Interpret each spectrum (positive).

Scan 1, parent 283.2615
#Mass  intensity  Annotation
81.0697  32  C6H9+
83.0881  46
95.0856  57  C7H11+
97.0640  53  C6H9O+
109.0999  30  C8H13+
111.0805  27  C7H11O+
139.1504  26
149.1317  39  C11H17+
167.1406  33  C11H19O+
171.1405  30
191.1774  44
247.2401  94  C18H31+ (2 H2O lost)
265.2533  100  C18H33O+ (H2O lost)
266.2541  40
ID: Ion formula C18H35O2+; adduct and structure open. (p = 1.00). RT = 632 s

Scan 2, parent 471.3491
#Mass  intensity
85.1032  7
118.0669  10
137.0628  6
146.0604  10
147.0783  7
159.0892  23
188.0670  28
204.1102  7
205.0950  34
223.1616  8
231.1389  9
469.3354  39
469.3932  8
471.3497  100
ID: Unknown. RT = 641 s

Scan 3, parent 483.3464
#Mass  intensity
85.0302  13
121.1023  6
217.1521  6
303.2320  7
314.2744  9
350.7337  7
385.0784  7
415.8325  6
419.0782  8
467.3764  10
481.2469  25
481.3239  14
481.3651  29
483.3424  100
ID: Not annotated. RT = 644 s

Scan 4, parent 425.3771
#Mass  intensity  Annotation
95.0853  25  C7H11+
109.1016  10  C8H13+
121.1026  6
123.1201  7
133.1002  10  C10H13+
135.1171  14  C10H15+
149.1305  11  C11H17+
173.1339  7
229.1921  7  C17H25+
231.2105  8  C17H27+
285.2578  7  C21H33+
407.3627  26  C30H47+ (H2O lost)
408.3766  8
425.3776  100  C30H49O+ precursor
ID: Ion formula C30H49O+; adduct and structure open. (p = 0.99). RT = 652 s

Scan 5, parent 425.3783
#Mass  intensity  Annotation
95.0869  18
109.1022  15  C8H13+
133.0978  8
135.1191  13
149.1326  16  C11H17+
163.1488  10  C12H19+
173.1360  9
175.1484  16  C13H19+
177.1590  8
229.1961  8  C17H25+
367.3295  8
407.3645  24  C30H47+ (H2O lost)
408.3688  9
425.3777  100  C30H49O+ precursor
ID: Ion formula C30H49O+; adduct and structure open. (p = 0.99). RT = 653 s.
Ranked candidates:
- Lupenone, C=C(C)C1CCC2(C)CCC3(C)C(CCC4C5(C)CCC(=O)C(C)(C)C5CCC43C)C12 as [M+H]+: 7%
- Protopanaxadiol, CC(C)=CCCC(C)(O)C1CCC2(C)C1C(O)CC1C3(C)CCC(O)C(C)(C)C3CCC12C as [M+H-2H2O]+: 3%
- something else: 90%

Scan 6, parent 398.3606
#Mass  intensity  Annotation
86.0973  82  C5H12N+
97.1018  10  C7H13+
132.1018  100  C6H14NO2+
133.1038  14
147.0803  7  C10H11O+
173.1289  9
201.1645  8  C15H21+
233.1433  9
267.2603  9
268.2826  10
327.3102  11
380.3640  11
396.3374  10
398.3591  57  C24H48NO3+ precursor
ID: Ion C24H48NO3+, likely [M+H]+ of C24H47NO3; structure open. (p = 0.91). RT = 664 s.
Ranked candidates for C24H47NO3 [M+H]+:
- 4-methyl-2-(octadecanoylamino)pentanoic acid, CCCCCCCCCCCCCCCCCC(=O)NC(CC(C)C)C(=O)O: 34%
- 3-methyl-2-(octadecanoylamino)pentanoic acid, CCCCCCCCCCCCCCCCCC(=O)NC(C(=O)O)C(C)CC: 5%
- something else: 61%

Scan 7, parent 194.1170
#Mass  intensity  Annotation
107.0505  9
135.0434  51  C8H7O2+ (C3H9N lost)
136.0418  11
150.9841  5
194.1147  100  C11H16NO2+ precursor
ID: Ion formula C11H16NO2+; adduct and structure open. (p = 0.91). RT = 674 s

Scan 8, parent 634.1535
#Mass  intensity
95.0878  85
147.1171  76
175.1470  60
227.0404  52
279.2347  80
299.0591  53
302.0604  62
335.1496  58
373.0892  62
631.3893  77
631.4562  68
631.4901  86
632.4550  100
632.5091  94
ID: No confident match or formula. RT = 679 s

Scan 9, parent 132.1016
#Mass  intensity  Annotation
83.0441  3
86.0973  75  C5H12N+ (CH2O2 lost)
87.0922  4
90.0569  4
96.0434  4
99.0042  3
101.0156  4
108.0119  4
109.0587  2
109.0908  3
109.1251  3
115.9567  5
132.1018  100  C6H14NO2+ precursor
ID: Ion C6H14NO2+, likely [M+H]+ of C6H13NO2; structure open. (p = 0.93). RT = 693 s.
Ranked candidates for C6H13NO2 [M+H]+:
- Isoleucine, CCC(C)C(N)C(=O)O: 13%
- Leucine, CC(C)CC(N)C(=O)O: 5%
- 2-(propylamino)propanoic acid, CCCNC(C)C(=O)O: 3%
- something else: 79%

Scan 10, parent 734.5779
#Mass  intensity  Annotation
184.0717  12
264.2688  12  C18H34N+
282.2747  20  C18H36NO+
283.2851  5
300.2877  9  C18H38NO2+
301.2922  5
536.5001  10  C34H66NO3+
554.5146  25  C34H68NO4+
555.5187  17
556.5267  5  C34H70NO4+
572.5233  100  C34H70NO5+
573.5252  35
731.5482  9
732.5476  5
ID: Ion C40H80NO10+, likely [M+H]+ of C40H79NO10; structure open. Class: Sphingolipids. (p = 0.97). RT = 704 s

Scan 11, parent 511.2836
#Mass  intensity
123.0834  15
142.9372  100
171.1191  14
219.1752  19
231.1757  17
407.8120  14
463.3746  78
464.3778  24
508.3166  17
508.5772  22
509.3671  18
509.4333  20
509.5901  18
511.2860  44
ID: Unknown. RT = 711 s

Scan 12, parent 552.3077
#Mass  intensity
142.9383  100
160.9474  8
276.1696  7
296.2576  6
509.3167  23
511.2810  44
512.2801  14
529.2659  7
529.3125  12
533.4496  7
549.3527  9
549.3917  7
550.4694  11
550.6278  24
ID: Unknown. RT = 717 s

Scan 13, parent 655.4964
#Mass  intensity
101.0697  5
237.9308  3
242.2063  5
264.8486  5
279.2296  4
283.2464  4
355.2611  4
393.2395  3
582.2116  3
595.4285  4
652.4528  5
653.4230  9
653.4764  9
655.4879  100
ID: No annotation. RT = 726 s

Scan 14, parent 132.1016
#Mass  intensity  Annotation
86.0671  5
86.0976  100  C5H12N+ (CH2O2 lost)
110.0153  4
111.0196  6
132.1016  82  C6H14NO2+ precursor
ID: Ion C6H14NO2+, likely [M+H]+ of C6H13NO2; structure open. (p = 0.94). RT = 727 s.
Ranked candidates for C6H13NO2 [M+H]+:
- Isoleucine, CCC(C)C(N)C(=O)O: 30%
- Leucine, CC(C)CC(N)C(=O)O: 5%
- something else: 65%

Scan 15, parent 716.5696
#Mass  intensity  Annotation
184.0738  7  C12H10NO+
252.2645  13  C17H34N+
253.2716  7
264.2681  100  C18H34N+
265.2702  11
282.2719  12
518.4895  17  C34H64NO2+
519.4928  10
520.5073  7
536.5043  27  C34H66NO3+
537.4957  8
698.5571  46
699.5623  14
713.4511  7
ID: [M+H]+ of C40H77NO9. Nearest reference: HexCer 34:1;O3; the fit is partial. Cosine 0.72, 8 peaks. RT = 736 s

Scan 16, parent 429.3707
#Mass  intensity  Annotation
95.0846  5  C7H11+
149.0974  7
163.1076  5
164.1135  5
165.0911  41  C10H13O2+
166.0941  7
190.0961  5
191.1085  8
205.1197  6  C13H17O2+
219.1433  5
275.1956  6
401.3475  8
427.3569  5
429.3693  100  C29H49O2+ precursor
ID: Ion formula C29H49O2+; adduct and structure open. (p = 0.93). RT = 760 s

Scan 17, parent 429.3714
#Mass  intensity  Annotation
137.0954  3  C9H13O+
149.0938  3  C10H13O+
163.1095  3  C11H15O+
165.0909  42  C10H13O2+
166.0906  4
175.1140  3
176.0828  3
177.0912  5  C11H13O2+
191.1046  6  C12H15O2+
205.1205  10  C13H17O2+
215.1431  3  C15H19O+
219.1367  9  C14H19O2+
233.1496  5  C15H21O2+
429.3708  100  C29H49O2+ precursor
ID: Ion formula C29H49O2+; adduct and structure open. (p = 0.95). RT = 772 s

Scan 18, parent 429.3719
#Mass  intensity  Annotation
81.0715  2
137.0969  3  C9H13O+
149.0975  5
163.1105  12  C11H15O+
165.0906  42  C10H13O2+
166.0936  3
177.0936  3
191.1054  7  C12H15O2+
205.1196  5  C13H17O2+
219.1372  6  C14H19O2+
275.1957  3
289.2171  3  C19H29O2+
411.3608  2  C29H47O+ (H2O lost)
429.3725  100  C29H49O2+ precursor
ID: Ion formula C29H49O2+; adduct and structure open. Class: Prenol lipids. (p = 0.99). RT = 773 s

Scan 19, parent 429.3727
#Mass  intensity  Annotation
149.0958  5  C10H13O+
163.1102  5  C11H15O+
165.0908  37  C10H13O2+
166.0959  3
175.1098  3  C12H15O+
177.0891  8  C11H13O2+
191.1053  4  C12H15O2+
201.1278  2  C14H17O+
205.1211  7  C13H17O2+
219.1350  6  C14H19O2+
233.1526  4  C15H21O2+
247.1668  4  C16H23O2+
427.2997  3
429.3719  100
ID: Ion formula C29H49O2+; adduct and structure open. (p = 0.99). RT = 775 s.
Ranked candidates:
- Cc1c(C)c2c(c(C)c1O)C=CC(C)(CCCC(C)CCCC(C)CCCC(C)C)O2 as [M+H]+: 12%
- Tocopherylquinone, CC1=C(C)C(=O)C(CCC(C)(O)CCCC(C)CCCC(C)CCCC(C)C)=C(C)C1=O as [M+H-H2O]+: 9%
- Cc1c(C)c2c(c(C)c1O)CCC(C)(CCCC(C)CCCC(C)CCCC(C)(C)O)O2 as [M+H-H2O]+: 4%
- 13-hydroxy-alpha-tocopherol, Cc1c(C)c2c(c(C)c1O)CCC(C)(CCCC(C)CCCC(C)CCCC(C)CO)O2 as [M+H-H2O]+: 3%
- something else: 72%

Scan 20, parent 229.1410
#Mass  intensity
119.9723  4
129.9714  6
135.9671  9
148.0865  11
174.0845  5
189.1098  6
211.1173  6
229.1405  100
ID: Unknown. RT = 802 s

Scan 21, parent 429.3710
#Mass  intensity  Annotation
85.1039  5
94.0795  6
144.0279  4
149.0955  4  C10H13O+
153.1642  4  C11H21+
163.1110  5  C11H15O+
165.0893  65  C10H13O2+
166.1029  4
177.0927  8
179.1061  6  C11H15O2+
215.1407  5  C15H19O+
427.2235  5
427.3007  10
429.3727  100  C29H49O2+ precursor
ID: Ion formula C29H49O2+; adduct and structure open. (p = 0.98). RT = 808 s

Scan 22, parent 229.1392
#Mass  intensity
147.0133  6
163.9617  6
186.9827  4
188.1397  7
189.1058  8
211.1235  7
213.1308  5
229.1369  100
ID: Unassigned. RT = 809 s

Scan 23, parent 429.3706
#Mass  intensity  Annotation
85.1029  4
149.0941  4  C10H13O+
163.1107  7  C11H15O+
164.0794  7
165.0902  39  C10H13O2+
166.0969  8
177.0913  7  C11H13O2+
191.1028  7
201.1230  4
205.1194  8  C13H17O2+
206.1246  4
401.3307  3
427.3068  6
429.3707  100  C29H49O2+ precursor
ID: Ion formula C29H49O2+; adduct and structure open. (p = 0.98). RT = 811 s

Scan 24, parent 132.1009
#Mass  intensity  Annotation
86.0965  30  C5H12N+ (CH2O2 lost)
98.0133  7
111.0200  6
121.9650  4
132.1015  100  C6H14NO2+ precursor
ID: Ion C6H14NO2+, likely [M+H]+ of C6H13NO2; structure open. (p = 0.92). RT = 826 s.
Ranked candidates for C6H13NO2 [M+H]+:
- Isoleucine, CCC(C)C(N)C(=O)O: 30%
- Leucine, CC(C)CC(N)C(=O)O: 4%
- something else: 66%

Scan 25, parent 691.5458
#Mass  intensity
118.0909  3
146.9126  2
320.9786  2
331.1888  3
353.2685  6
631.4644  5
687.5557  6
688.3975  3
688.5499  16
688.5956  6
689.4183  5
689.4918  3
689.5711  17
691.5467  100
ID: Not annotated. RT = 832 s

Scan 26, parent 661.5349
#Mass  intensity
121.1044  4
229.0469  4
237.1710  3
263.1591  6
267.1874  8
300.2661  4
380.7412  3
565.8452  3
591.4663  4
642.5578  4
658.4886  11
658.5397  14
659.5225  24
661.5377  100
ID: Unknown. RT = 846 s

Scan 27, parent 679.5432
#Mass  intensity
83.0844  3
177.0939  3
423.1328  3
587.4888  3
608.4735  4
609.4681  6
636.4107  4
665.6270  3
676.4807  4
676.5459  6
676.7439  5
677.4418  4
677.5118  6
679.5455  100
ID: No annotation. RT = 846 s

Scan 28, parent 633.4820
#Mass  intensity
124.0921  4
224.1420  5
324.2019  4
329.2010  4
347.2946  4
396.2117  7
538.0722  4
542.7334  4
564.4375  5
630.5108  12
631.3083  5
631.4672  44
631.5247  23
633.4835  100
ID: No confident match or formula. RT = 849 s

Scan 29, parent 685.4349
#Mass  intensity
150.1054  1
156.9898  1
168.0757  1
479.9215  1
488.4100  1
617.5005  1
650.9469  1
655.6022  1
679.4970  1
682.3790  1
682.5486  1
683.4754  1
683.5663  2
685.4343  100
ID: No annotation. RT = 875 s

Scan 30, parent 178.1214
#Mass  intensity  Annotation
91.0523  3  C7H7+ (C4H9NO lost)
109.0765  3
117.9784  2
119.0488  14  C8H7O+ (C3H9N lost)
119.0870  3
120.0784  2  C8H10N+ (C3H6O lost)
124.0840  1
138.1264  2
160.0865  2
161.1066  4
178.1222  100  C11H16NO+ precursor
ID: Ion C11H16NO+, likely [M+H]+ of C11H15NO; structure open. (p = 0.92). RT = 878 s

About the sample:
Species: Mus musculus
Acquired on: maXis
Preparation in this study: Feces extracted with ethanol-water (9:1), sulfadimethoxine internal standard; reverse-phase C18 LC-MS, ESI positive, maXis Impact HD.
Antibiotics: none
Genotype: Iga knockout
Method: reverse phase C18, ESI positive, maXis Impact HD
Health: FVB, NASH driven HCC, no IgA
Time: 5 months
Strain: FVB
Treatment: high-fat diet
Material: feces
Extract: ethanol-water (9:1)
Project: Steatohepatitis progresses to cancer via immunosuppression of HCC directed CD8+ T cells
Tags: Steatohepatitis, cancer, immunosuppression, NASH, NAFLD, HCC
